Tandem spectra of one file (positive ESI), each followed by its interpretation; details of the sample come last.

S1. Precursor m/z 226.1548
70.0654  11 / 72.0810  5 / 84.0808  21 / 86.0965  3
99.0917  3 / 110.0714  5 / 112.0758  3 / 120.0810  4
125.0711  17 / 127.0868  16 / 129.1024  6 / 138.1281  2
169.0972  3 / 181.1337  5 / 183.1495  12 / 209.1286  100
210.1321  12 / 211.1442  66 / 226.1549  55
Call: The ion is C11H20N3O2+. Estimated probability 0.93. Retention time: 0.3 min.
Annotated peaks: m/z 226.1549 C11H20N3O2+ (precursor); m/z 209.1286 C11H17N2O2+ loss of NH3; m/z 183.1495 C10H19N2O+ loss of HNCO; m/z 181.1337 C10H17N2O+ loss of CH3NO; m/z 129.1024 C6H13N2O+ loss of C5H7NO; m/z 127.0868 C6H11N2O+ loss of C5H9NO; m/z 125.0711 C6H9N2O+ loss of C5H11NO; m/z 110.0714 C5H8N3+ loss of C6H12O2; m/z 84.0808 C5H10N+ loss of C6H10N2O2; m/z 72.0810 C4H10N+ loss of C7H10N2O2; m/z 70.0654 C4H8N+ loss of C7H12N2O2
Possible structures for C11H19N3O2 [M+H]+ (probability): NCCCCC1NC(=O)C2CCCN2C1=O: 0.17; something else: 0.83

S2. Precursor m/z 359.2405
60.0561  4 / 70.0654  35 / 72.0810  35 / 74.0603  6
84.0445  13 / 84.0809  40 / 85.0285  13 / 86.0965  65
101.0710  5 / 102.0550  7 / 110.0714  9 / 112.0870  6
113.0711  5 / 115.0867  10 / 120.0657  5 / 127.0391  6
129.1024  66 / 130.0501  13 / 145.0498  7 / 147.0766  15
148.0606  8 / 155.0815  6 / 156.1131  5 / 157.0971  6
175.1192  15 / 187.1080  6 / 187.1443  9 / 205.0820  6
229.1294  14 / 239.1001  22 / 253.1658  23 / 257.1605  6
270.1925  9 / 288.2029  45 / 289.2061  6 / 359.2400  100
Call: Likely formula C15H30N6O4 ([M+H]+, ion C15H31N6O4+). Class: Polypeptides. Estimated probability 0.99. Retention time: 0.4 min.
Annotated peaks: m/z 359.2400 C15H31N6O4+ (precursor); m/z 288.2029 C12H26N5O3+ loss of C3H5NO; m/z 270.1925 C12H24N5O2+ loss of C3H7NO2; m/z 257.1605 C11H21N4O3+ loss of C4H10N2O; m/z 253.1658 C12H21N4O2+ loss of C3H10N2O2; m/z 229.1294 C9H17N4O3+ loss of C6H14N2O; m/z 187.1443 C9H19N2O2+ loss of C6H12N4O2; m/z 187.1080 C8H15N2O3+ loss of C7H16N4O; m/z 175.1192 C6H15N4O2+ loss of C9H16N2O2; m/z 157.0971 C7H13N2O2+; m/z 156.1131 C7H14N3O+; m/z 155.0815 C7H11N2O2+; m/z 148.0606 C5H10NO4+; m/z 147.0766 C5H11N2O3+; m/z 145.0498 C6H9O4+; m/z 130.0501 C5H8NO3+; m/z 129.1024 C6H13N2O+; m/z 127.0391 C6H7O3+; m/z 120.0657 C4H10NO3+; m/z 115.0867 C5H11N2O+; m/z 113.0711 C5H9N2O+; m/z 112.0870 C5H10N3+; m/z 110.0714 C5H8N3+; m/z 102.0550 C4H8NO2+; m/z 101.0710 C4H9N2O+; m/z 86.0965 C5H12N+; m/z 85.0285 C4H5O2+; m/z 84.0809 C5H10N+; m/z 84.0445 C4H6NO+; m/z 74.0603 C3H8NO+; m/z 72.0810 C4H10N+; m/z 70.0654 C4H8N+

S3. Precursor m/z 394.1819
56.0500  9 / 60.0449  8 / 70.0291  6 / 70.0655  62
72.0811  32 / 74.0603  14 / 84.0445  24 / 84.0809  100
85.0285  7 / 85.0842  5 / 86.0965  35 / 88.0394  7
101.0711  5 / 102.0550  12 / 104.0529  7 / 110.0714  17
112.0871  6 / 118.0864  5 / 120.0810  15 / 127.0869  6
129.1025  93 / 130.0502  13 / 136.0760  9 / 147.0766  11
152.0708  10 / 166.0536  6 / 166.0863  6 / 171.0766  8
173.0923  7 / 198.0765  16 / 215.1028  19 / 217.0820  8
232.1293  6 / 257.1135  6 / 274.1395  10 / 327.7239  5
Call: The ion is C15H28N3O9+. Another ion of the same compound would help confirm this. Estimated probability 0.92. Retention time: 0.5 min.
Annotated peaks: m/z 274.1395 C11H20N3O5+ loss of C4H8O4; m/z 257.1135 C11H17N2O5+ loss of C4H11NO4; m/z 232.1293 C9H18N3O4+ loss of C6H10O5; m/z 217.0820 C8H13N2O5+ loss of C7H15NO4; m/z 215.1028 C9H15N2O4+ loss of C6H13NO5; m/z 198.0765 C9H12NO4+ loss of C6H16N2O5; m/z 173.0923 C7H13N2O3+; m/z 171.0766 C7H11N2O3+; m/z 166.0863 C9H12NO2+; m/z 152.0708 C8H10NO2+; m/z 147.0766 C5H11N2O3+; m/z 136.0760 C8H10NO+; m/z 130.0502 C5H8NO3+; m/z 129.1025 C6H13N2O+; m/z 127.0869 C6H11N2O+; m/z 120.0810 C8H10N+; m/z 118.0864 C5H12NO2+; m/z 112.0871 C5H10N3+; m/z 110.0714 C5H8N3+; m/z 102.0550 C4H8NO2+; m/z 101.0711 C4H9N2O+; m/z 88.0394 C3H6NO2+; m/z 86.0965 C5H12N+; m/z 85.0285 C4H5O2+; m/z 84.0809 C5H10N+; m/z 84.0445 C4H6NO+; m/z 74.0603 C3H8NO+; m/z 72.0811 C4H10N+; m/z 70.0655 C4H8N+; m/z 70.0291 C3H4NO+; m/z 60.0449 C2H6NO+; m/z 56.0500 C3H6N+

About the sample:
Source: Prevotella copri
MS platform: Q Exactive
Preparation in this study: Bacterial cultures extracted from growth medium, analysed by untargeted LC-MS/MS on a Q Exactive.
Sample: strain: G000157935 | Segatella copri DSM 18205; time: 0 h; material: bacterial culture; treatment: no bile acids (control)
Project: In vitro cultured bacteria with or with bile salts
